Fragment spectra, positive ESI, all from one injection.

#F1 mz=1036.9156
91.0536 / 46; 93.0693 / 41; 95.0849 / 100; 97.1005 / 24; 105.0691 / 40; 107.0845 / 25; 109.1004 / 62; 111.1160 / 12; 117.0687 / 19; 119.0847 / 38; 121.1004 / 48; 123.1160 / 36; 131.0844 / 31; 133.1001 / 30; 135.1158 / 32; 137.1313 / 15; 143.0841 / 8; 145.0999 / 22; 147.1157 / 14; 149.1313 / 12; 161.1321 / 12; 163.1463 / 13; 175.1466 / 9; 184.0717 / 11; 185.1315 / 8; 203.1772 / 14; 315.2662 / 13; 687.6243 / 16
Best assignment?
Best ion formula, uncertain: C67H122NO6+. RT 4347 s.
Peaks:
m/z 687.6243 C45H83O4+
m/z 315.2662 C22H35O+
m/z 203.1772 C15H23+
m/z 185.1315 C14H17+
m/z 184.0717 C9H12O4+•
m/z 175.1466 C13H19+
m/z 163.1463 C12H19+
m/z 161.1321 C12H17+
m/z 149.1313 C11H17+
m/z 147.1157 C11H15+
m/z 145.0999 C11H13+
m/z 143.0841 C11H11+
m/z 137.1313 C10H17+
m/z 135.1158 C10H15+
m/z 133.1001 C10H13+
m/z 131.0844 C10H11+
m/z 123.1160 C9H15+
m/z 121.1004 C9H13+
m/z 119.0847 C9H11+
m/z 117.0687 C9H9+
m/z 111.1160 C8H15+
m/z 109.1004 C8H13+
m/z 107.0845 C8H11+
m/z 105.0691 C8H9+
m/z 97.1005 C7H13+
m/z 95.0849 C7H11+
m/z 93.0693 C7H9+
m/z 91.0536 C7H7+

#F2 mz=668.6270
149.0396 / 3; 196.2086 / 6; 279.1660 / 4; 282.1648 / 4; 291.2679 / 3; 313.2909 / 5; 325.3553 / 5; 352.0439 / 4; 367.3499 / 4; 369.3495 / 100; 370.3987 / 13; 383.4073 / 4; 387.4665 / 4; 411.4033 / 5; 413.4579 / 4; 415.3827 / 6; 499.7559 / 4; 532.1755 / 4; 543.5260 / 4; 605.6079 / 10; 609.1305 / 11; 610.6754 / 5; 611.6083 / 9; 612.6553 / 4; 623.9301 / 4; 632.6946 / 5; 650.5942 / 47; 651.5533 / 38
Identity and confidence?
[M+NH4]+ of CE 18:1, C45H78O2 (rule-based lipid annotation). RT 4367 s.
Peaks:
m/z 650.5942 C45H78O2+•
m/z 611.6083 C43H79O+ loss of C2H3NO
m/z 369.3495 C27H45+

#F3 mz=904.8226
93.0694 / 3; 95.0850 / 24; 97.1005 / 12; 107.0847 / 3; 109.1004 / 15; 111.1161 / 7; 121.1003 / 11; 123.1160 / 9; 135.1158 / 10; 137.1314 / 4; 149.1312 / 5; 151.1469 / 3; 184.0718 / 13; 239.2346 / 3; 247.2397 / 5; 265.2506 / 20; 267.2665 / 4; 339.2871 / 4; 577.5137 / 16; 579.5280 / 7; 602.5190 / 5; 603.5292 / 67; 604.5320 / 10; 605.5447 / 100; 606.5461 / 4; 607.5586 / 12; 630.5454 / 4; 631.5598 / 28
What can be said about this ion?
Level 3: TG 54:2 | C57H106O6 | [M+NH4]+. RT 4403 s.
Peaks:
m/z 631.5598 C41H75O4+
m/z 605.5447 C39H73O4+
m/z 603.5292 C39H71O4+
m/z 577.5137 C37H69O4+
m/z 267.2665 C18H35O+
m/z 265.2506 C18H33O+
m/z 247.2397 C18H31+
m/z 149.1312 C11H17+
m/z 137.1314 C10H17+
m/z 135.1158 C10H15+
m/z 123.1160 C9H15+
m/z 121.1003 C9H13+
m/z 111.1161 C8H15+
m/z 109.1004 C8H13+
m/z 97.1005 C7H13+
m/z 95.0850 C7H11+

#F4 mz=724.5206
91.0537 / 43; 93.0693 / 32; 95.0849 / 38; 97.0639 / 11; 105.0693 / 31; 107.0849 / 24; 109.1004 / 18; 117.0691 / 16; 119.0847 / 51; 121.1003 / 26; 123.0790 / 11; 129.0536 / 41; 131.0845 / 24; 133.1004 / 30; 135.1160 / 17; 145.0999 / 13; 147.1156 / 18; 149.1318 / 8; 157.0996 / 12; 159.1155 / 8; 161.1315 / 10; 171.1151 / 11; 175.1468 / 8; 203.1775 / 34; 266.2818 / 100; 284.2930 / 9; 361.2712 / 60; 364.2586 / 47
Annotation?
Composition C41H75NO7P+; not identified further. RT 4516 s.
Peaks:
m/z 364.2586 C18H39NO4P+
m/z 361.2712 C23H37O3+
m/z 284.2930 C18H38NO+
m/z 266.2818 C18H36N+
m/z 203.1775 C15H23+
m/z 175.1468 C13H19+
m/z 171.1151 C13H15+
m/z 161.1315 C12H17+
m/z 159.1155 C12H15+
m/z 157.0996 C12H13+
m/z 149.1318 C11H17+
m/z 147.1156 C11H15+
m/z 145.0999 C11H13+
m/z 135.1160 C10H15+
m/z 133.1004 C10H13+
m/z 131.0845 C10H11+
m/z 129.0536 C6H9O3+
m/z 123.0790 C8H11O+
m/z 121.1003 C9H13+
m/z 119.0847 C9H11+
m/z 117.0691 C9H9+
m/z 109.1004 C8H13+
m/z 107.0849 C8H11+
m/z 105.0693 C8H9+
m/z 97.0639 C6H9O+
m/z 95.0849 C7H11+
m/z 93.0693 C7H9+
m/z 91.0537 C7H7+

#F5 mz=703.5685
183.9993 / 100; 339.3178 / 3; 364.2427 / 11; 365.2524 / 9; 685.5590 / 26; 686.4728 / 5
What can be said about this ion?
Best formula C39H79N2O6P as [M+H]+; not identified further. RT 4577 s.
Peaks:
m/z 685.5590 C39H78N2O5P+ loss of H2O
m/z 365.2524 C17H38N2O4P+
m/z 183.9993 C3H7NO6P+

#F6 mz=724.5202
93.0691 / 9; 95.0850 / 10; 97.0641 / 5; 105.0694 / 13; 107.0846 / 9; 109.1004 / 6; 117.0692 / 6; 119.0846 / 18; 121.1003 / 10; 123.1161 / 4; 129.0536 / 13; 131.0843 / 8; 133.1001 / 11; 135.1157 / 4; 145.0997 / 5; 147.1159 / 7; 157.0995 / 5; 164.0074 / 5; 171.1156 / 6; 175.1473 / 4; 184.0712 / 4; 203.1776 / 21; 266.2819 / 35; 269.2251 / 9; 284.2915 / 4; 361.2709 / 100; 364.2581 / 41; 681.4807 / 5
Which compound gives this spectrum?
Composition C41H75NO7P+; not identified further. RT 4775 s.
Peaks:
m/z 681.4807 C39H70O7P+ loss of C2H5N
m/z 364.2581 C18H39NO4P+
m/z 361.2709 C23H37O3+
m/z 269.2251 C20H29+
m/z 266.2819 C18H36N+
m/z 203.1776 C15H23+
m/z 171.1156 C13H15+
m/z 157.0995 C12H13+
m/z 147.1159 C11H15+
m/z 145.0997 C11H13+
m/z 135.1157 C10H15+
m/z 133.1001 C10H13+
m/z 131.0843 C10H11+
m/z 129.0536 C6H9O3+
m/z 123.1161 C9H15+
m/z 121.1003 C9H13+
m/z 119.0846 C9H11+
m/z 117.0692 C9H9+
m/z 109.1004 C8H13+
m/z 107.0846 C8H11+
m/z 105.0694 C8H9+
m/z 97.0641 C6H9O+
m/z 95.0850 C7H11+
m/z 93.0691 C7H9+

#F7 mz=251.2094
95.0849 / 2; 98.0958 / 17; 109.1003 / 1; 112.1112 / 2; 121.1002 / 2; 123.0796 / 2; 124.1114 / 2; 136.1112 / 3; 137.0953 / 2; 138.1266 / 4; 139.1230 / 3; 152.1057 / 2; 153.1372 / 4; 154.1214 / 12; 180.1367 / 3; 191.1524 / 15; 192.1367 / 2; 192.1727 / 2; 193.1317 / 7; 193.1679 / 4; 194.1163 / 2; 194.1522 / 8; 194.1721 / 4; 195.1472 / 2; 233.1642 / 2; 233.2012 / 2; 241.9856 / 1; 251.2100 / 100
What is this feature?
C15H27N2O+ fits the precursor and fragments; [M+H]+ of C15H26N2O. Structure not assigned. RT 4834 s.
Peaks:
m/z 251.2100 precursor
m/z 195.1472 C11H19N2O+ loss of C4H8
m/z 194.1522 C12H20NO+ loss of C3H7N
m/z 193.1679 C12H21N2+ loss of C3H6O
m/z 193.1317 C11H17N2O+ loss of C4H10
m/z 192.1727 C13H22N+ loss of C2H5NO
m/z 192.1367 C12H18NO+ loss of C3H9N
m/z 191.1524 C12H19N2+ loss of C3H8O
m/z 180.1367 C11H18NO+ loss of C4H9N
m/z 154.1214 C9H16NO+ loss of C6H11N
m/z 153.1372 C9H17N2+ loss of C6H10O
m/z 152.1057 C9H14NO+ loss of C6H13N
m/z 138.1266 C9H16N+
m/z 137.0953 C9H13O+
m/z 136.1112 C9H14N+
m/z 124.1114 C8H14N+
m/z 123.0796 C8H11O+
m/z 121.1002 C9H13+
m/z 112.1112 C7H14N+
m/z 109.1003 C8H13+
m/z 98.0958 C6H12N+
m/z 95.0849 C7H11+

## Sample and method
Organism or sample type: Mus musculus
Strain: C57BL/6J
Material: lung
Method: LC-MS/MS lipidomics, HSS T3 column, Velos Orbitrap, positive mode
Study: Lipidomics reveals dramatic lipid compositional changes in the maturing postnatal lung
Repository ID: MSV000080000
